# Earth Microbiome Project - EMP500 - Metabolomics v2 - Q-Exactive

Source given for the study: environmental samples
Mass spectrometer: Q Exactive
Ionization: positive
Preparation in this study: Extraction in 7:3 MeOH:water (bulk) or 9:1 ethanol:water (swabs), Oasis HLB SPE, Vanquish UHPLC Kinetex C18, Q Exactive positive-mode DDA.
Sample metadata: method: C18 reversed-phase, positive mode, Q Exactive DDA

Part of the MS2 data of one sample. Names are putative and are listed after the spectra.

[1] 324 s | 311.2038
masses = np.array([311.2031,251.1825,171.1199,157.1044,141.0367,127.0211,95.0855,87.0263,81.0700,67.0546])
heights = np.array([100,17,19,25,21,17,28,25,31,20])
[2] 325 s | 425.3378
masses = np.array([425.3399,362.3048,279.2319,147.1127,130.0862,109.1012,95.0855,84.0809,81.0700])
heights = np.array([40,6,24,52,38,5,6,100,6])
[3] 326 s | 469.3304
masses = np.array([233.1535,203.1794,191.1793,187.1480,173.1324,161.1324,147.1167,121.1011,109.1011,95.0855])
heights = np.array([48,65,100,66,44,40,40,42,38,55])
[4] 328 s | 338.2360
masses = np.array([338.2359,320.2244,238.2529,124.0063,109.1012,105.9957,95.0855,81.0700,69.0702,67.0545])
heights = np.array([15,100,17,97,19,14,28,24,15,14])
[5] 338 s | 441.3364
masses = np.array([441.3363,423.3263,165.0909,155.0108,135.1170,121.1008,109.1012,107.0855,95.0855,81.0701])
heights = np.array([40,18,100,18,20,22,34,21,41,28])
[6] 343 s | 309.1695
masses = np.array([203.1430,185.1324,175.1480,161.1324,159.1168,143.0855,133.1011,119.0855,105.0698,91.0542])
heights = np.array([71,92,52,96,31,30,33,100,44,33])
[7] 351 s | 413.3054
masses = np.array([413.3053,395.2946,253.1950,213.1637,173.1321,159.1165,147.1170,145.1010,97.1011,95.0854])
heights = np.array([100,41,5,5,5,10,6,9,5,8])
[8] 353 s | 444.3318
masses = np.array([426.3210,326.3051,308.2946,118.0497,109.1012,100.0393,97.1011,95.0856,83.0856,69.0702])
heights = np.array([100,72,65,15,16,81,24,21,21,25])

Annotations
1 (311.2038): Precursor ion composition C18H31O2S+; no structure assigned.
Annotated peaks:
- 67.0546 C5H7+
- 81.0700 C6H9+
- 87.0263 C4H7S+
- 95.0855 C7H11+
- 127.0211 C6H7OS+
- 141.0367 C7H9OS+
- 157.1044 C9H17S+
- 171.1199 C10H19S+
- 251.1825 C16H27S+
- 311.2031 C18H31O2S+ precursor
2 (425.3378): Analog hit: FA 18:3 amide of lysine | [M+H]+ | delta +18.0106 | +H2O. That gives C24H45N2O4+. Likely change: water added: a hydrated form, or a less dehydrated ion of the same compound. The scaffold is a hypothesis.
Annotated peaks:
- 81.0700 C6H9+
- 84.0809 C5H10N+
- 95.0855 C7H11+
- 109.1012 C8H13+
- 130.0862 C6H12NO2+
- 147.1127 C6H15N2O2+
- 279.2319 C18H31O2+
- 362.3048 C23H40NO2+
- 425.3399 C24H45N2O4+ precursor
3 (469.3304): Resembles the [M+H-H2O]+ spectrum of 3-O-acetyl-11-hydroxy-beta-boswellic acid (CC(=O)OC1CCC2(C)C(CCC3(C)C2C(O)C=C2C4C(C)C(C)CCC4(C)CCC23C)C1(C)C(=O)O, m/z 497.3625); the precursor differs by -C2H4. Ion formula C30H45O4+. The link is tentative.
Annotated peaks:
- 95.0855 C7H11+
- 109.1011 C8H13+
- 147.1167 C11H15+
- 161.1324 C12H17+
- 173.1324 C13H17+
- 187.1480 C14H19+
- 191.1793 C14H23+
- 203.1794 C15H23+
- 233.1535 C15H21O2+
4 (338.2360): Likely formula C16H35NO4S ([M+H]+, ion C16H36NO4S+).
Annotated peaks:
- 67.0545 C5H7+
- 69.0702 C5H9+
- 81.0700 C6H9+
- 95.0855 C7H11+
- 105.9957 C2H4NO2S+
- 109.1012 C8H13+
- 124.0063 C2H6NO3S+
- 238.2529 C16H32N+
- 320.2244 C16H34NO3S+
- 338.2359 C16H36NO4S+ precursor
Chance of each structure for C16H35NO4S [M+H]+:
- CCCCCCCCCCCCCC(O)C(N)CS(=O)(=O)O (in silico) 0.14
- CCCCCCCCCCCCC(O)CC(N)CS(=O)(=O)O (in silico) 0.04
- none of these 0.82
5 (441.3364): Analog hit: 24-oxocholesterol (LMST01010133) | CC(C)C(=O)CCC(C)C1CCC2C3CC=C4CC(O)CCC4(C)C3CCC12C | [M+H-H2O]+ | delta +58.0055 | +C2H2O2. That gives C29H45O3+. The scaffold is a hypothesis.
Annotated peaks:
- 81.0701 C6H9+
- 95.0855 C7H11+
- 107.0855 C8H11+
- 109.1012 C8H13+
- 165.0909 C10H13O2+
- 423.3263 C29H43O2+
- 441.3363 C29H45O3+ precursor
6 (309.1695): Ion formula C17H25O5+; adduct and structure open.
Annotated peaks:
- 91.0542 C7H7+
- 105.0698 C8H9+
- 119.0855 C9H11+
- 133.1011 C10H13+
- 143.0855 C11H11+
- 159.1168 C12H15+
- 161.1324 C12H17+
- 175.1480 C13H19+
- 185.1324 C14H17+
- 203.1430 C14H19O+
7 (413.3054): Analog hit: Latimerol | CC(CCCC(CO)CO)C1CCC2C3C(O)CC4CC(O)CCC4(C)C3CC(O)C12C | [M+H-2H2O]+ | delta -4.0313 | -H4. Ion formula C27H41O3+. Treat the relationship as a lead only.
Annotated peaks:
- 95.0854 C7H11+
- 145.1010 C11H13+
- 147.1170 C11H15+
- 159.1165 C12H15+
- 173.1321 C13H17+
- 213.1637 C16H21+
- 253.1950 C19H25+
- 395.2946 C27H39O2+
- 413.3053 C27H41O3+ precursor
8 (444.3318): Likely formula C24H45NO6 ([M+H]+, ion C24H46NO6+).
Annotated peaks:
- 69.0702 C5H9+
- 83.0856 C6H11+
- 95.0856 C7H11+
- 97.1011 C7H13+
- 100.0393 C4H6NO2+
- 109.1012 C8H13+
- 118.0497 C4H8NO3+
- 308.2946 C20H38NO+
- 326.3051 C20H40NO2+
- 426.3210 C24H44NO5+
Chance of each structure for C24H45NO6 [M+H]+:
- CC(NC(=O)CCC(=O)O)C(O)CCCCCCCCCCCCCCCCC(=O)O (in silico) 0.07
- none of these 0.93
